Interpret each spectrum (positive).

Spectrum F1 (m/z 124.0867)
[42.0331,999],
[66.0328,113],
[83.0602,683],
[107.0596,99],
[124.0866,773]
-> The ion is C6H10N3+. (p = 0.98). Retention time: 951 s.
Annotated peaks: m/z 124.0866 C6H10N3+ precursor; m/z 107.0596 C6H7N2+; m/z 83.0602 C4H7N2+; m/z 66.0328 C4H4N+; m/z 42.0331 C2H4N+

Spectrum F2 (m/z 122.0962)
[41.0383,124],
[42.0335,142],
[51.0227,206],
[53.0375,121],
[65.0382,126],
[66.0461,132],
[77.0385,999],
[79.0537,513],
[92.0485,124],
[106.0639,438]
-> Likely formula C8H11N ([M+H]+, ion C8H12N+). (p = 0.99). Retention time: 952 s.
Annotated peaks: m/z 92.0485 C6H6N+; m/z 79.0537 C6H7+; m/z 77.0385 C6H5+; m/z 65.0382 C5H5+; m/z 51.0227 C4H3+; m/z 42.0335 C2H4N+; m/z 41.0383 C3H5+
Ranked candidates for C8H11N [M+H]+: 2,4,6-Trimethylpyridine, Cc1cc(C)nc(C)c1, p=28%; 2,3,6-trimethylpyridine, Cc1ccc(C)c(C)n1, p=6%; 2,3,5-Trimethylpyridine, Cc1cnc(C)c(C)c1, p=4%; other, p=62%

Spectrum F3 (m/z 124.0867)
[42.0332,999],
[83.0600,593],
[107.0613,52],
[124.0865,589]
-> The ion is C6H10N3+. (p = 0.98). Retention time: 953 s.
Annotated peaks: m/z 124.0865 C6H10N3+ precursor; m/z 83.0600 C4H7N2+; m/z 42.0332 C2H4N+

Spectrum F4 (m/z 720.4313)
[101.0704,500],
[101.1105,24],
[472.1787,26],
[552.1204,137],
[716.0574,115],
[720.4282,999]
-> Not annotated. Retention time: 952 s.

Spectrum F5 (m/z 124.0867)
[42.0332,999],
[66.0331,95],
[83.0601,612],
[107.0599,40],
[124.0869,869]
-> The ion is C6H10N3+. (p = 1.00). Retention time: 950 s.
Annotated peaks: m/z 124.0869 C6H10N3+ precursor; m/z 107.0599 C6H7N2+; m/z 83.0601 C4H7N2+; m/z 66.0331 C4H4N+; m/z 42.0332 C2H4N+

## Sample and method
Species: Aspergillus section Flavi
MS platform: Agilent Quadrupole Time-of-Flight LC/MS
Extract: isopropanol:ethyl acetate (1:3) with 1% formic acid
Time: 7 days
Material: agar culture plugs
Medium: Czapek yeast agar (CYA)
Dataset: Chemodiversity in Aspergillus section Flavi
